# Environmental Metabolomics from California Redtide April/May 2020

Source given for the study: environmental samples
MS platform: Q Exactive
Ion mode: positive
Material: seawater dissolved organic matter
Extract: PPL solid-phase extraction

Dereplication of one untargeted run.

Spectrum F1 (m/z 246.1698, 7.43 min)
229.143:16 C12H21O4+ (NH3 lost)
215.128:24 C11H19O4+ (CH5N lost)
211.133:15 C12H19O3+ (H2O + NH3 lost)
197.117:9 C11H17O3+ (CH7NO lost)
183.138:18 C11H19O2+ (CH5NO2 lost)
179.106:100 C11H15O2+ (CH9NO2 lost)
169.122:5 C10H17O2+ (C2H7NO2 lost)
151.112:34 C10H15O+ (C2H9NO3 lost)
137.096:7 C9H13O+
133.101:7
123.117:8 C9H15+
111.081:10 C7H11O+
109.101:7 C8H13+
Result: Composition C12H24NO4+; not identified further.

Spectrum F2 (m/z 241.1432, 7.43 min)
241.142:9 precursor
223.133:4
223.108:4
209.117:19 C12H17O3+ (CH4O lost)
191.106:14 C12H15O2+ (CH6O2 lost)
187.096:4
183.101:40 C10H15O3+ (C3H6O lost)
181.122:15 C11H17O2+ (C2H4O2 lost)
173.096:4 C12H13O+ (CH8O3 lost)
169.086:22 C9H13O3+ (C4H8O lost)
167.106:28 C10H15O2+ (C3H6O2 lost)
163.112:29 C11H15O+ (C2H6O3 lost)
155.070:8 C8H11O3+ (C5H10O lost)
151.075:15 C9H11O2+ (C4H10O2 lost)
149.096:26 C10H13O+ (C3H8O3 lost)
145.101:12 C11H13+ (C2H8O4 lost)
141.091:100 C8H13O2+
139.112:7 C9H15O+
137.060:16 C8H9O2+
135.117:4 C10H15+
127.075:10 C7H11O2+
125.096:4
123.080:55
121.101:29
111.081:18 C7H11O+
109.101:4
109.065:58 C7H9O+
107.086:7 C8H11+
105.070:5 C8H9+
99.081:9 C6H11O+
99.044:79 C5H7O2+
95.086:5 C7H11+
95.050:4 C6H7O+
93.070:7 C7H9+
81.070:22 C6H9+
79.055:5 C6H7+
Result: Composition C13H21O4+; not identified further.

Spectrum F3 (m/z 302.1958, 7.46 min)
285.169:20 C15H25O5+ (NH3 lost)
267.156:12
253.141:36
249.149:8 C15H21O3+ (2 H2O + NH3 lost)
235.133:31 C14H19O3+ (CH9NO2 lost)
217.122:21 C14H17O2+ (CH11NO3 lost)
207.138:17 C13H19O2+ (C2H9NO3 lost)
193.122:9 C12H17O2+
189.127:15 C13H17O+
175.112:10 C12H15O+
167.107:48 C10H15O2+
157.085:21 C8H13O3+
149.096:16 C10H13O+
147.117:11 C11H15+
139.075:16 C8H11O2+
137.096:9 C9H13O+
137.060:10 C8H9O2+
127.075:43 C7H11O2+
125.096:33 C8H13O+
123.081:34
121.101:14
119.086:8 C9H11+
115.076:12 C6H11O2+
113.060:29 C6H9O2+
111.081:10 C7H11O+
109.101:15 C8H13+
109.065:23 C7H9O+
107.086:37 C8H11+
101.060:44 C5H9O2+
99.081:22 C6H11O+
99.044:100 C5H7O2+
97.065:62 C6H9O+
95.086:21 C7H11+
93.070:10 C7H9+
81.070:15 C6H9+
79.055:7 C6H7+
Result: Composition C15H28NO5+; not identified further.

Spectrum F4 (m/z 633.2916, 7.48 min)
633.291:100 precursor
601.265:18 C33H37N4O7+ (CH4O lost)
589.301:4
557.277:5 C32H37N4O5+ (C2H4O3 lost)
496.207:8 C26H30N3O7+
480.213:31 C26H30N3O6+
478.197:5 C26H28N3O6+
452.217:3
436.223:73 C25H30N3O4+
435.216:2
434.208:5 C25H28N3O4+
418.214:5 C25H28N3O3+
407.184:6
406.176:8 C23H24N3O4+
363.193:2
348.170:7 C21H22N3O2+
317.150:4 C17H21N2O4+
315.133:4
120.081:3
Result: C34H41N4O8+; most likely C34H40N4O8 as [M+H]+. No structure assigned. Likely class: Tetrapyrroles and derivatives.

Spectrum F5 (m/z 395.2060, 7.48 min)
395.205:6 precursor
377.196:15 C21H29O6+ (H2O lost)
363.180:15 C20H27O6+ (CH4O lost)
345.169:100 C20H25O5+ (CH6O2 lost)
327.159:4
317.174:3
305.138:5 C17H21O5+ (C4H10O2 lost)
303.159:97 C18H23O4+ (C3H8O3 lost)
287.128:22
285.148:10 C18H21O3+
277.143:7 C16H21O4+
275.164:4 C17H23O3+
269.117:3
267.138:4
261.148:16 C16H21O3+
261.112:8 C15H17O4+
259.133:11 C16H19O3+
257.154:6 C17H21O2+
245.117:9 C15H17O3+
243.138:5 C16H19O2+
233.117:8 C14H17O3+
219.101:8 C13H15O3+
219.066:6 C12H11O4+
217.122:4 C14H17O2+
193.086:4 C11H13O3+
191.070:31 C11H11O3+
177.055:4 C10H9O3+
163.075:4 C10H11O2+
153.091:4
151.075:5 C9H11O2+
149.096:5 C10H13O+
149.060:7 C9H9O2+
125.096:3
111.081:4 C7H11O+
107.086:7 C8H11+
83.086:8 C6H11+
Result: C21H31O7+; most likely C21H30O7 as [M+H]+. No structure assigned.

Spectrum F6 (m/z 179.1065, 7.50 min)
179.107:100 precursor
164.083:3
161.132:8
161.096:26 C11H13O+ (H2O lost)
161.060:2
151.112:60 C10H15O+ (CO lost)
151.076:4 C9H11O2+ (C2H4 lost)
147.081:8 C10H11O+ (CH4O lost)
143.086:3 C11H11+ (2 H2O lost)
137.096:31 C9H13O+ (C2H2O lost)
137.060:10 C8H9O2+ (C3H6 lost)
135.117:7 C10H15+ (CO2 lost)
135.081:2
133.101:43
133.065:4 C9H9O+ (C2H6O lost)
123.117:11 C9H15+ (C2O2 lost)
123.081:8
123.044:3 C7H7O2+ (C4H8 lost)
121.101:14
121.065:10 C8H9O+ (C3H6O lost)
119.086:45 C9H11+ (C2H4O2 lost)
119.049:3 C8H7O+ (C3H8O lost)
117.070:3 C9H9+ (C2H6O2 lost)
109.101:11 C8H13+ (C3H2O2 lost)
109.065:11 C7H9O+ (C4H6O lost)
109.029:3 C6H5O2+ (C5H10 lost)
107.086:17 C8H11+ (C3H4O2 lost)
105.070:31 C8H9+ (C3H6O2 lost)
95.086:9 C7H11+ (C4H4O2 lost)
95.050:7 C6H7O+ (C5H8O lost)
93.070:15 C7H9+ (C4H6O2 lost)
91.055:17 C7H7+ (C4H8O2 lost)
83.050:2
81.070:15 C6H9+ (C5H6O2 lost)
79.055:5 C6H7+
Result: Composition C11H15O2+; not identified further. Possibly formed in the source.

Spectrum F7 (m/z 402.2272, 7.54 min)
402.225:11 precursor
384.216:58 C23H30NO4+ (H2O lost)
366.206:15
308.200:18 C21H26NO+ (C2H6O4 lost)
291.174:21 C21H23O+
263.179:11 C20H23+
199.112:13 C14H15O+
187.112:14 C13H15O+
181.101:23 C14H13+
178.086:16 C10H12NO2+
175.112:16 C12H15O+
169.101:30 C13H13+
161.096:35 C11H13O+
159.117:9 C12H15+
159.080:12 C11H11O+
157.101:12 C12H13+
147.117:11 C11H15+
147.080:29 C10H11O+
146.096:9 C10H12N+
145.101:10 C11H13+
143.085:13 C11H11+
141.070:16 C11H9+
135.080:100 C9H11O+
133.101:12
132.081:9 C9H10N+
131.086:23 C10H11+
129.070:21 C10H9+
123.081:10
121.065:10 C8H9O+
120.081:30 C8H10N+
119.086:12 C9H11+
117.070:20 C9H9+
107.086:14 C8H11+
105.070:15 C8H9+
91.055:60 C7H7+
76.040:10 C2H6NO2+
Result: Composition C23H32NO5+; not identified further.

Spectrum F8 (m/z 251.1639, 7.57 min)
251.163:44 precursor
233.153:37 C15H21O2+ (H2O lost)
223.169:18 C14H23O2+ (CO lost)
219.137:29 C14H19O2+ (CH4O lost)
219.102:18
219.065:14
215.143:18 C15H19O+ (2 H2O lost)
205.159:19 C14H21O+ (CH2O2 lost)
191.143:31 C13H19O+ (C2H4O2 lost)
191.107:34 C12H15O2+ (C3H8O lost)
187.148:14 C14H19+ (CH2O2 + H2O lost)
177.091:100 C11H13O2+ (C4H10O lost)
175.112:24 C12H15O+ (C3H8O2 lost)
173.132:36 C13H17+ (C2H6O3 lost)
173.096:27 C12H13O+ (C3H10O2 lost)
163.112:22 C11H15O+ (C4H8O2 lost)
159.117:15 C12H15+ (C3H8O3 lost)
153.091:16 C9H13O2+ (C6H10O lost)
149.096:25 C10H13O+
147.117:21 C11H15+
145.101:31 C11H13+
135.080:41 C9H11O+
133.101:18
131.086:21 C10H11+
123.081:38
121.101:25
119.086:20 C9H11+
111.081:15 C7H11O+
109.101:19 C8H13+
109.065:15 C7H9O+
107.086:33 C8H11+
105.070:14 C8H9+
95.086:20 C7H11+
95.050:16 C6H7O+
93.070:16 C7H9+
81.070:14 C6H9+
Result: Composition C15H23O3+; not identified further.

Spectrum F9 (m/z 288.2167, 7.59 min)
271.190:27 C15H27O4+ (NH3 lost)
253.180:60 C15H25O3+ (H2O + NH3 lost)
250.112:23
239.128:8
235.169:38 C15H23O2+ (2 H2O + NH3 lost)
225.185:24 C14H25O2+ (CH5NO2 lost)
221.117:10
217.159:40 C15H21O+ (H9NO3 lost)
207.174:19 C14H23O+ (CH7NO3 lost)
194.049:13
193.159:9 C13H21O+ (C2H9NO3 lost)
189.164:41 C14H21+ (CH9NO4 lost)
177.127:8 C12H17O+
175.148:12 C13H19+
175.112:12 C12H15O+
165.164:15 C12H21+
161.096:8
159.117:10 C12H15+
149.132:100 C11H17+
143.070:10 C7H11O3+
135.080:10 C9H11O+
133.101:11
125.133:15 C9H17+
125.096:9 C8H13O+
123.117:7 C9H15+
121.101:8
119.086:21 C9H11+
117.055:12 C5H9O3+
115.076:24 C6H11O2+
111.081:9 C7H11O+
109.101:79 C8H13+
107.086:16 C8H11+
101.060:8 C5H9O2+
97.065:10 C6H9O+
95.086:18 C7H11+
83.086:13 C6H11+
Result: Composition C15H30NO4+; not identified further.

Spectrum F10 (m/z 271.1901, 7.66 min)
253.180:18 C15H25O3+ (H2O lost)
235.169:17 C15H23O2+ (2 H2O lost)
225.184:9 C14H25O2+ (CH2O2 lost)
221.117:9
217.159:28 C15H21O+ (3 H2O lost)
207.174:10 C14H23O+ (CH2O2 + H2O lost)
193.159:10 C13H21O+ (C2H6O3 lost)
193.122:9 C12H17O2+ (C3H10O2 lost)
189.164:30 C14H21+ (CH6O4 lost)
179.107:9
177.127:9 C12H17O+ (C3H10O3 lost)
175.148:13 C13H19+ (C2H8O4 lost)
175.112:12 C12H15O+ (C3H12O3 lost)
161.096:15
159.117:11 C12H15+
149.132:100 C11H17+
147.117:9 C11H15+
137.096:11 C9H13O+
135.080:13 C9H11O+
133.101:22
125.096:10 C8H13O+
123.117:10 C9H15+
123.081:10
121.101:16
119.086:30 C9H11+
115.076:24 C6H11O2+
111.081:10 C7H11O+
109.101:79 C8H13+
107.086:25 C8H11+
105.070:8 C8H9+
97.065:13 C6H9O+
95.086:23 C7H11+
93.070:10 C7H9+
85.065:9 C5H9O+
83.086:14 C6H11+
81.070:10 C6H9+
Result: C15H27O4+; most likely C15H26O4 as [M+H]+. No structure assigned.

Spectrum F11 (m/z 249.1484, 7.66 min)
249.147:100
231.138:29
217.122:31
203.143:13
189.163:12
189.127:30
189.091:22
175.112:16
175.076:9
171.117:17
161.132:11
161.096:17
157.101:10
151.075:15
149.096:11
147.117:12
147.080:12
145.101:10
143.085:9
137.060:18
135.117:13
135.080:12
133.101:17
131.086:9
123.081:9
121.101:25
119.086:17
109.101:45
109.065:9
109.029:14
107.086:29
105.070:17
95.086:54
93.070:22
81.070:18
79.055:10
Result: No annotation.

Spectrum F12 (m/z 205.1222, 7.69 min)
205.122:100 precursor
187.148:3
187.112:7 C13H15O+ (H2O lost)
177.127:3 C12H17O+ (CO lost)
177.091:3 C11H13O2+ (C2H4 lost)
175.112:2 C12H15O+ (CH2O lost)
163.112:14 C11H15O+ (C2H2O lost)
163.075:3 C10H11O2+ (C3H6 lost)
161.096:3 C11H13O+ (C2H4O lost)
159.117:10 C12H15+ (CH2O2 lost)
159.081:5 C11H11O+ (C2H6O lost)
149.096:3 C10H13O+ (C3H4O lost)
149.060:6 C9H9O2+ (C4H8 lost)
147.117:4 C11H15+ (C2H2O2 lost)
147.080:6 C10H11O+ (C3H6O lost)
145.101:19 C11H13+ (C2H4O2 lost)
145.065:4 C10H9O+ (C3H8O lost)
135.117:2 C10H15+ (C3H2O2 lost)
135.081:3 C9H11O+ (C4H6O lost)
133.101:3
131.086:9 C10H11+ (C3H6O2 lost)
131.049:2 C9H7O+ (C4H10O lost)
123.081:2
121.101:12
121.065:3 C8H9O+ (C5H8O lost)
119.086:15 C9H11+ (C4H6O2 lost)
117.070:5 C9H9+ (C4H8O2 lost)
109.065:3 C7H9O+ (C6H8O lost)
107.086:8 C8H11+ (C5H6O2 lost)
105.070:6 C8H9+
95.086:2 C7H11+
93.070:5 C7H9+
91.055:5 C7H7+
85.029:28 C4H5O2+
81.070:2 C6H9+
79.055:2 C6H7+
Result: Composition C13H17O2+; not identified further.

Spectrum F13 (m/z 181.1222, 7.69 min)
181.122:100 precursor
163.112:20 C11H15O+ (H2O lost)
153.127:1 C10H17O+ (CO lost)
145.101:6 C11H13+ (2 H2O lost)
139.112:2
139.075:5 C8H11O2+ (C3H6 lost)
137.132:1 C10H17+ (CO2 lost)
135.117:24 C10H15+ (CH2O2 lost)
135.081:1
125.060:4 C7H9O2+ (C4H8 lost)
123.080:6
121.101:15
121.065:5 C8H9O+ (C3H8O lost)
119.086:2 C9H11+ (C2H6O2 lost)
109.101:1 C8H13+ (C3H4O2 lost)
107.086:13 C8H11+ (C3H6O2 lost)
105.070:1 C8H9+ (C3H8O2 lost)
97.065:1 C6H9O+ (C5H8O lost)
95.086:6 C7H11+ (C4H6O2 lost)
93.070:5 C7H9+ (C4H8O2 lost)
91.055:1 C7H7+ (C4H10O2 lost)
85.029:1
83.050:1
81.070:2 C6H9+
79.055:2 C6H7+
Result: [M+H]+, C11H16O2, CC1(C)CCCC2(C)OC(=O)C=C12, Dihydroactinidiolide [level 2]. Belongs to Organoheterocyclic compounds / Benzofurans.

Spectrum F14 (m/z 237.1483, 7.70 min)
237.148:18 precursor
219.138:100 C14H19O2+ (H2O lost)
205.122:12 C13H17O2+ (CH4O lost)
195.138:7 C12H19O2+ (C2H2O lost)
191.143:11 C13H19O+ (CH2O2 lost)
191.107:4 C12H15O2+ (C2H6O lost)
181.086:9 C10H13O3+ (C4H8 lost)
177.127:14 C12H17O+ (C2H4O2 lost)
177.091:8 C11H13O2+ (C3H8O lost)
173.132:61 C13H17+ (CH2O2 + H2O lost)
163.112:4 C11H15O+ (C3H6O2 lost)
163.075:7 C10H11O2+ (C4H10O lost)
161.096:4 C11H13O+ (C3H8O2 lost)
159.117:10 C12H15+ (C2H6O3 lost)
159.080:8 C11H11O+ (C3H10O2 lost)
149.132:5 C11H17+ (C3H4O3 lost)
149.096:5 C10H13O+ (C4H8O2 lost)
149.060:16 C9H9O2+ (C5H12O lost)
145.101:22 C11H13+ (C3H8O3 lost)
139.075:4 C8H11O2+ (C6H10O lost)
135.117:4 C10H15+
135.080:5 C9H11O+
133.101:7
131.086:16 C10H11+
123.081:8
121.101:13
119.086:9 C9H11+
117.070:4 C9H9+
109.101:6 C8H13+
107.086:10 C8H11+
105.070:5 C8H9+
99.081:16 C6H11O+
95.086:7 C7H11+
93.070:5 C7H9+
85.029:7 C4H5O2+
81.070:4
Result: Composition C14H21O3+; not identified further.

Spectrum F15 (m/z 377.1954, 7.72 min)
377.195:36 precursor
359.185:9 C21H27O5+ (H2O lost)
345.169:88 C20H25O5+ (CH4O lost)
327.159:9 C20H23O4+ (CH6O2 lost)
309.148:8
303.159:100 C18H23O4+ (C3H6O2 lost)
299.164:9 C19H23O3+ (C2H6O3 lost)
287.128:17 C17H19O4+ (C4H10O2 lost)
285.148:13 C18H21O3+ (C3H8O3 lost)
281.153:9 C19H21O2+ (C2H8O4 lost)
267.138:11 C18H19O2+
261.148:19 C16H21O3+
259.133:7 C16H19O3+
257.153:7 C17H21O2+
245.117:17 C15H17O3+
243.138:8 C16H19O2+
219.101:7
191.070:16 C11H11O3+
177.055:7 C10H9O3+
157.101:9 C12H13+
153.091:7 C9H13O2+
149.060:12 C9H9O2+
145.101:8 C11H13+
133.101:10
131.086:6 C10H11+
123.081:7
121.101:7
119.086:9 C9H11+
115.076:8 C6H11O2+
107.086:11 C8H11+
105.070:6 C8H9+
95.086:7 C7H11+
95.050:7 C6H7O+
93.070:8 C7H9+
83.086:13 C6H11+
81.070:7 C6H9+
Result: Composition C21H29O6+; not identified further.

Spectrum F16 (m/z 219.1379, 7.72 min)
219.138:100 precursor
201.127:15 C14H17O+ (H2O lost)
191.143:18 C13H19O+ (CO lost)
187.075:16
177.127:21 C12H17O+ (C2H2O lost)
177.091:10 C11H13O2+ (C3H6 lost)
173.132:99 C13H17+ (CH2O2 lost)
173.096:9 C12H13O+ (C2H6O lost)
163.075:7 C10H11O2+ (C4H8 lost)
163.039:7
161.132:6 C12H17+ (C2H2O2 lost)
161.096:9 C11H13O+ (C3H6O lost)
160.076:7
159.117:47 C12H15+ (C2H4O2 lost)
159.080:47 C11H11O+ (C3H8O lost)
159.044:13
149.096:15 C10H13O+ (C4H6O lost)
147.117:8 C11H15+ (C3H4O2 lost)
145.101:44 C11H13+ (C3H6O2 lost)
145.065:10 C10H9O+ (C4H10O lost)
137.096:9 C9H13O+ (C5H6O lost)
135.080:8 C9H11O+ (C5H8O lost)
133.101:11
131.086:42 C10H11+ (C4H8O2 lost)
131.049:9 C9H7O+ (C5H12O lost)
123.081:7
121.101:9
119.086:19 C9H11+
117.070:12 C9H9+
109.065:6 C7H9O+
107.086:13 C8H11+
105.070:14 C8H9+
95.086:7 C7H11+
93.070:8 C7H9+
91.055:12 C7H7+
81.070:8 C6H9+
Result: Composition C14H19O2+; not identified further.

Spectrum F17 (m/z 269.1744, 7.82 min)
269.176:34 precursor
251.164:63 C15H23O3+ (H2O lost)
233.153:100 C15H21O2+ (2 H2O lost)
223.169:27 C14H23O2+ (CH2O2 lost)
219.138:31 C14H19O2+ (CH6O2 lost)
219.102:26
215.143:26 C15H19O+ (3 H2O lost)
205.159:42 C14H21O+ (CH2O2 + H2O lost)
205.086:24
201.127:37 C14H17O+ (CH8O3 lost)
195.102:78 C11H15O3+ (C4H10O lost)
191.107:25 C12H15O2+ (C3H10O2 lost)
187.075:79
177.091:36
173.132:52 C13H17+ (C2H8O4 lost)
163.075:31
159.117:89 C12H15+
159.080:75
157.101:41 C12H13+
145.101:26 C11H13+
141.070:30 C11H9+
135.117:27 C10H15+
135.080:60 C9H11O+
133.101:30
131.086:41 C10H11+
123.081:36
121.101:54
121.065:67 C8H9O+
119.086:31 C9H11+
117.070:35 C9H9+
109.101:30 C8H13+
107.086:45 C8H11+
105.070:34 C8H9+
95.086:36 C7H11+
93.070:33 C7H9+
81.070:23 C6H9+
Result: Composition C15H25O4+; not identified further.

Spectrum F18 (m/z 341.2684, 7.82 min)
305.247:11 C20H33O2+ (2 H2O lost)
187.148:12 C14H19+
185.132:6 C14H17+
175.148:10 C13H19+
173.132:10 C13H17+
171.117:7 C13H15+
167.143:9 C11H19O+
161.132:7 C12H17+
159.117:12 C12H15+
149.132:24 C11H17+
147.117:18 C11H15+
145.101:24 C11H13+
143.085:6 C11H11+
135.117:18 C10H15+
133.101:20
131.086:24 C10H11+
123.117:8 C9H15+
123.081:7
121.101:29
119.086:24 C9H11+
117.070:8 C9H9+
111.081:13 C7H11O+
109.101:22 C8H13+
109.065:6 C7H9O+
107.086:40 C8H11+
105.070:30 C8H9+
99.081:27 C6H11O+
97.065:17 C6H9O+
95.086:67 C7H11+
95.050:6 C6H7O+
93.070:49 C7H9+
91.055:25 C7H7+
85.065:27 C5H9O+
83.086:11 C6H11+
81.070:100 C6H9+
79.055:39 C6H7+
Result: C20H37O4+; most likely C20H36O4 as [M+H]+. No structure assigned.
